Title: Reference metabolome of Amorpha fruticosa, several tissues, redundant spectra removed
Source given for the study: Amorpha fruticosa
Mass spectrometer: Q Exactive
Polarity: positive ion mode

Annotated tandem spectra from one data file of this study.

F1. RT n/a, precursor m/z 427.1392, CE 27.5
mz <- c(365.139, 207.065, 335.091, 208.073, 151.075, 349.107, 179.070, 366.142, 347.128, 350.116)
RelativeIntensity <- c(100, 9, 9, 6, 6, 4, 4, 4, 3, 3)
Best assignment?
Neutral formula C23H22O8 ([M+H]+); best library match 11-Hydroxytephrosin, SMILES COc1cc2c(cc1OC)OCC1Oc3c4c(cc(O)c3C(=O)C21O)OC(C)(C)C=C4.
Fragment ions: 365.139 = C22H21O5+ (loss of CH2O3); 349.107 = C21H17O5+ (loss of C2H6O3); 347.128 = C22H19O4+ (loss of CH4O4); 335.091 = C20H15O5+ (loss of C3H8O3); 207.065 = C11H11O4+; 179.070 = C10H11O3+; 151.075 = C9H11O2+

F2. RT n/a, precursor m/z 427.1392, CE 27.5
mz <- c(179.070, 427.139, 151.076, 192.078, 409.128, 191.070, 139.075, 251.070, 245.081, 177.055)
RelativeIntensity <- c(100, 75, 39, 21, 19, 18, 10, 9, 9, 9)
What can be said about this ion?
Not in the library, but it fragments like Amorphigenin (C=C(CO)C1Cc2c(ccc3c2OC2COc4cc(OC)c(OC)cc4C2C3=O)O1) offset by +15.9949 = +O. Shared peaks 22, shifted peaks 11. Ion C23H23O8+, neutral C23H22O8. Suggests an extra oxygen (hydroxylated or oxidized form). The formula is firmer than the structure.
Fragment ions: 427.139 = C23H23O8+ (precursor); 409.128 = C23H21O7+ (loss of H2O); 245.081 = C14H13O4+; 192.078 = C11H12O3+•; 191.070 = C11H11O3+; 179.070 = C10H11O3+; 177.055 = C10H9O3+; 151.076 = C9H11O2+; 139.075 = C8H11O2+

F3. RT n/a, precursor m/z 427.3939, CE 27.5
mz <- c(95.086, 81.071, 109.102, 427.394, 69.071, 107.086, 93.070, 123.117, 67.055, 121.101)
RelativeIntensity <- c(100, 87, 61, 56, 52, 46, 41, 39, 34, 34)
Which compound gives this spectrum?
Ion C30H51O+, likely [M+H]+ of C30H50O; structure open.
Chance of each structure for C30H50O [M+H]+: Friedelin, CC1C(=O)CCC2C1(C)CCC1C2(C)CCC2(C)C3CC(C)(C)CCC3(C)CCC12C (0.48); Germanicol, CC1(C)C=C2C3CCC4C5(C)CCC(O)C(C)(C)C5CCC4(C)C3(C)CCC2(C)CC1 (0.08); CC1C(=O)CCC2C1(C)CCC1(C)C3(C)CCC4(C)CCC(C)(C)CC4C3CCC21C (0.05); CC1CC(C)(C)CC2C1CCC1(C)C3CCC4(C)C(C)C(=O)CCC4C3(C)CCC21C (0.03); none of these (0.36)
Fragment ions: 427.394 = C30H51O+ (precursor); 123.117 = C9H15+; 121.101 = C9H13+; 109.102 = C8H13+; 107.086 = C8H11+; 95.086 = C7H11+; 93.070 = C7H9+; 81.071 = C6H9+; 69.071 = C5H9+; 67.055 = C5H7+

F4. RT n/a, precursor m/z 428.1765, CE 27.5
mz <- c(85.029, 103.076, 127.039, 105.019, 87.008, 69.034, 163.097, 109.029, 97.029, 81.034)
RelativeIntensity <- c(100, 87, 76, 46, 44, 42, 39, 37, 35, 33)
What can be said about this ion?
Ion C16H30NO12+, likely [M+NH4]+ of C16H26O12; structure open.
Fragment ions: 163.097 = C7H15O4+; 127.039 = C6H7O3+; 109.029 = C6H5O2+; 105.019 = C3H5O4+; 103.076 = C5H11O2+; 97.029 = C5H5O2+; 87.008 = C3H3O3+; 85.029 = C4H5O2+; 81.034 = C5H5O+; 69.034 = C4H5O+

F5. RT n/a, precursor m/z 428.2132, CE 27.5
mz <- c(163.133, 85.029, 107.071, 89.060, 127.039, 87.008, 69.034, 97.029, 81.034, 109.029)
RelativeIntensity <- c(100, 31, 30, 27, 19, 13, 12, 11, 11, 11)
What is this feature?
Ion C17H34NO11+, likely [M+NH4]+ of C17H30O11; structure open.
Chance of each structure for C17H30O11 [M+NH4]+: CCCCOCCOCCOC1OC(COC(=O)CC(=O)O)C(O)C(O)C1O (in silico) (0.22); none of these (0.78)
Fragment ions: 163.133 = C8H19O3+; 127.039 = C6H7O3+; 109.029 = C6H5O2+; 107.071 = C4H11O3+; 97.029 = C5H5O2+; 89.060 = C4H9O2+; 87.008 = C3H3O3+; 85.029 = C4H5O2+; 81.034 = C5H5O+; 69.034 = C4H5O+

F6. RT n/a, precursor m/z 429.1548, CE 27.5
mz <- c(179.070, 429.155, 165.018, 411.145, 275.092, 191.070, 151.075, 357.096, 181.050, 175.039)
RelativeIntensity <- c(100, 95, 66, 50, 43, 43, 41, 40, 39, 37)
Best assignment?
Composition C23H25O8+; not identified further.
Fragment ions: 429.155 = C23H25O8+ (precursor); 411.145 = C23H23O7+ (loss of H2O); 357.096 = C19H17O7+ (loss of C4H8O); 275.092 = C15H15O5+; 191.070 = C11H11O3+; 181.050 = C9H9O4+; 179.070 = C10H11O3+; 175.039 = C10H7O3+; 165.018 = C8H5O4+; 151.075 = C9H11O2+

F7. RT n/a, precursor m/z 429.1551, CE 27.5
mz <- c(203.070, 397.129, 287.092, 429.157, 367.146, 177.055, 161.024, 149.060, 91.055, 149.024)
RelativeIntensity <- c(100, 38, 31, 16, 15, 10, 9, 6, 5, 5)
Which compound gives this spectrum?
Ion formula probably C23H25O8+.
Fragment ions: 429.157 = C23H25O8+ (precursor); 397.129 = C22H21O7+ (loss of CH4O); 287.092 = C16H15O5+; 203.070 = C12H11O3+; 177.055 = C10H9O3+; 161.024 = C9H5O3+; 149.060 = C9H9O2+; 149.024 = C8H5O3+; 91.055 = C7H7+

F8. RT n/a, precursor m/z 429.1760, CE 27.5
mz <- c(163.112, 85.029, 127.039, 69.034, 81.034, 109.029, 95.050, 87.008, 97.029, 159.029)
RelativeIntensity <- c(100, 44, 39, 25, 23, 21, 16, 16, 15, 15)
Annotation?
Ion C20H29O10+, likely [M+H]+ of C20H28O10; structure open.
Fragment ions: 163.112 = C11H15O+; 159.029 = C6H7O5+; 127.039 = C6H7O3+; 109.029 = C6H5O2+; 97.029 = C5H5O2+; 95.050 = C6H7O+; 87.008 = C3H3O3+; 85.029 = C4H5O2+; 81.034 = C5H5O+; 69.034 = C4H5O+

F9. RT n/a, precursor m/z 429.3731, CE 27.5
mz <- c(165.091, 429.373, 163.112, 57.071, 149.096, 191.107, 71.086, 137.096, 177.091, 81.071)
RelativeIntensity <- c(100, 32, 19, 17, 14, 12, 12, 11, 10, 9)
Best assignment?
Composition C29H49O2+; not identified further. Likely class: Prenol lipids.
Fragment ions: 429.373 = C29H49O2+ (precursor); 191.107 = C12H15O2+; 177.091 = C11H13O2+; 165.091 = C10H13O2+; 163.112 = C11H15O+; 149.096 = C10H13O+; 137.096 = C9H13O+; 81.071 = C6H9+; 71.086 = C5H11+; 57.071 = C4H9+

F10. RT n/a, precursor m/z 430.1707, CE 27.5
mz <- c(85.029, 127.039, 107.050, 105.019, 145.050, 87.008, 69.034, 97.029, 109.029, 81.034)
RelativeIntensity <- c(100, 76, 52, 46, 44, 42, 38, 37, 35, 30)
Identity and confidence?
Ion C19H28NO10+, likely [M+NH4]+ of C19H24O10; structure open.
Chance of each structure for C19H24O10 [M+NH4]+: C=CCc1ccc(OC2OC(COC(=O)CC(=O)O)C(O)C(O)C2O)c(OC)c1 (0.26); none of these (0.74)
Fragment ions: 145.050 = C6H9O4+; 127.039 = C6H7O3+; 109.029 = C6H5O2+; 107.050 = C7H7O+; 105.019 = C3H5O4+; 97.029 = C5H5O2+; 87.008 = C3H3O3+; 85.029 = C4H5O2+; 81.034 = C5H5O+; 69.034 = C4H5O+

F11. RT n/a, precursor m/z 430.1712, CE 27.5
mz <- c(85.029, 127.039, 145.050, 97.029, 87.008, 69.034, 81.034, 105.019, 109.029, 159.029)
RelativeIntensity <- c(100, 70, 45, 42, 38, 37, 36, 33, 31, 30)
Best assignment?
Ion C19H28NO10+, likely [M+NH4]+ of C19H24O10; structure open.
Chance of each structure for C19H24O10 [M+NH4]+: C=CCc1ccc(OC2OC(COC(=O)CC(=O)O)C(O)C(O)C2O)c(OC)c1 (0.26); none of these (0.74)
Fragment ions: 159.029 = C6H7O5+; 145.050 = C6H9O4+; 127.039 = C6H7O3+; 109.029 = C6H5O2+; 105.019 = C3H5O4+; 97.029 = C5H5O2+; 87.008 = C3H3O3+; 85.029 = C4H5O2+; 81.034 = C5H5O+; 69.034 = C4H5O+

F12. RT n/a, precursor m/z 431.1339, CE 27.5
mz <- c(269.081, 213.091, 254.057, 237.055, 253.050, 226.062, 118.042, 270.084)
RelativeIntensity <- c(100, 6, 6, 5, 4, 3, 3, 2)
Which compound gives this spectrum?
[M+H]+, C22H22O9, COc1ccc(-c2coc3cc(OC4OC(CO)C(O)C(O)C4O)ccc3c2=O)cc1, Ononin [level 2] Regioisomers cannot be ruled out by MS2.
Fragment ions: 269.081 = C16H13O4+; 253.050 = C15H9O4+; 237.055 = C15H9O3+; 213.091 = C14H13O2+

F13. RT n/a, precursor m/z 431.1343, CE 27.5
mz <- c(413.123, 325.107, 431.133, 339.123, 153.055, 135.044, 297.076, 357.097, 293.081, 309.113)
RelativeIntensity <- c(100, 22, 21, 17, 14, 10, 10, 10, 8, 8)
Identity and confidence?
Ion C22H23O9+, likely [M+H]+ of C22H22O9; structure open.
Fragment ions: 431.133 = C22H23O9+ (precursor); 413.123 = C22H21O8+ (loss of H2O); 357.097 = C19H17O7+ (loss of C3H6O2); 339.123 = C20H19O5+ (loss of C2H4O4); 325.107 = C19H17O5+; 309.113 = C19H17O4+; 297.076 = C17H13O5+; 293.081 = C18H13O4+; 153.055 = C8H9O3+; 135.044 = C8H7O2+

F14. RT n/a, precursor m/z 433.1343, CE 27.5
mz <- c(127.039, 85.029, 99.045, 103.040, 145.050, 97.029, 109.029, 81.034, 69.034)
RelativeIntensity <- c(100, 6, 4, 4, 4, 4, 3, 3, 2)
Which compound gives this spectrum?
Ion C18H25O12+, likely [M+H]+ of C18H24O12; structure open.
Chance of each structure for C18H24O12 [M+H]+: Licoagroside B, Cc1occc(=O)c1OC1OC(COC(=O)CC(C)(O)CC(=O)O)C(O)C(O)C1O (0.30); none of these (0.70)
Fragment ions: 127.039 = C6H7O3+; 103.040 = C4H7O3+; 99.045 = C5H7O2+; 85.029 = C4H5O2+

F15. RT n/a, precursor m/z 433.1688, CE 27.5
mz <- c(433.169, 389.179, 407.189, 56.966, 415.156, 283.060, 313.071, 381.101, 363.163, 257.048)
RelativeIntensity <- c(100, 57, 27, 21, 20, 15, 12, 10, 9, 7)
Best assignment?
Not annotated.

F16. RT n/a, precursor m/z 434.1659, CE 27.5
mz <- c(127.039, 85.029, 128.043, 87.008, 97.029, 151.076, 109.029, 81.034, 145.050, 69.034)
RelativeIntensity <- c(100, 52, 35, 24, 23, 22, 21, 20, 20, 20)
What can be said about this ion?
Ion C18H28NO11+, likely [M+NH4]+ of C18H24O11; structure open.
Chance of each structure for C18H24O11 [M+NH4]+: COc1cc(CCOC2OC(COC(=O)CC(=O)O)C(O)C(O)C2O)ccc1O (in silico) (0.09); COc1ccc(CCOC2OC(COC(=O)CC(=O)O)C(O)C(O)C2O)cc1O (in silico) (0.03); none of these (0.88)
Fragment ions: 151.076 = C9H11O2+; 145.050 = C6H9O4+; 127.039 = C6H7O3+; 109.029 = C6H5O2+; 97.029 = C5H5O2+; 87.008 = C3H3O3+; 85.029 = C4H5O2+; 81.034 = C5H5O+; 69.034 = C4H5O+

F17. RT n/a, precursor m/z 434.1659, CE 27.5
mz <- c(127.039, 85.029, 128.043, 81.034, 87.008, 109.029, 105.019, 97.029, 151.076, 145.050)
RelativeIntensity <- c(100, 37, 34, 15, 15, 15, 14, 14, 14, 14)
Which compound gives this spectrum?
Ion C18H28NO11+, likely [M+NH4]+ of C18H24O11; structure open.
Chance of each structure for C18H24O11 [M+NH4]+: COc1cc(CCOC2OC(COC(=O)CC(=O)O)C(O)C(O)C2O)ccc1O (in silico) (0.09); COc1ccc(CCOC2OC(COC(=O)CC(=O)O)C(O)C(O)C2O)cc1O (in silico) (0.03); none of these (0.88)
Fragment ions: 151.076 = C9H11O2+; 145.050 = C6H9O4+; 127.039 = C6H7O3+; 109.029 = C6H5O2+; 105.019 = C3H5O4+; 97.029 = C5H5O2+; 87.008 = C3H3O3+; 85.029 = C4H5O2+; 81.034 = C5H5O+

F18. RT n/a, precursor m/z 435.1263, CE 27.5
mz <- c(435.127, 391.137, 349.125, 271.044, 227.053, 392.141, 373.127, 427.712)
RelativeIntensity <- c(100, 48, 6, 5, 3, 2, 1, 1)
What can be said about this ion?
Ion C19H24NaO10+, likely [M+Na]+ of C19H24O10; structure open.
Chance of each structure for C19H24O10 [M+Na]+: C=CCc1ccc(OC2OC(COC(=O)CC(=O)O)C(O)C(O)C2O)c(OC)c1 (0.45); none of these (0.55)
Fragment ions: 435.127 = C19H24NaO10+ (precursor); 391.137 = C18H24NaO8+ (loss of CO2); 349.125 = C16H22NaO7+ (loss of C3H2O3); 271.044 = C11H11O8+; 227.053 = C8H12NaO6+

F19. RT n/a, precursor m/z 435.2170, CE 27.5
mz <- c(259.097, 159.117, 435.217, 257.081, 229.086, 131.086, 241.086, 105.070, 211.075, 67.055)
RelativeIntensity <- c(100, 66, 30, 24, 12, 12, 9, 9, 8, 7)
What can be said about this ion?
Ion formula probably C27H31O5+.
Fragment ions: 435.217 = C27H31O5+ (precursor); 259.097 = C15H15O4+; 257.081 = C15H13O4+; 241.086 = C15H13O3+; 229.086 = C14H13O3+; 211.075 = C14H11O2+; 159.117 = C12H15+; 131.086 = C10H11+; 105.070 = C8H9+; 67.055 = C5H7+

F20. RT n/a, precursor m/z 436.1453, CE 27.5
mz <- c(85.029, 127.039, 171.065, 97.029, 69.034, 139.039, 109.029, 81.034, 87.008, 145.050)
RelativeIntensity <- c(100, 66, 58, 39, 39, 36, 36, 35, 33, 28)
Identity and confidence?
Composition C17H26NO12+; not identified further.
Fragment ions: 171.065 = C8H11O4+; 145.050 = C6H9O4+; 139.039 = C7H7O3+; 127.039 = C6H7O3+; 109.029 = C6H5O2+; 97.029 = C5H5O2+; 87.008 = C3H3O3+; 85.029 = C4H5O2+; 81.034 = C5H5O+; 69.034 = C4H5O+
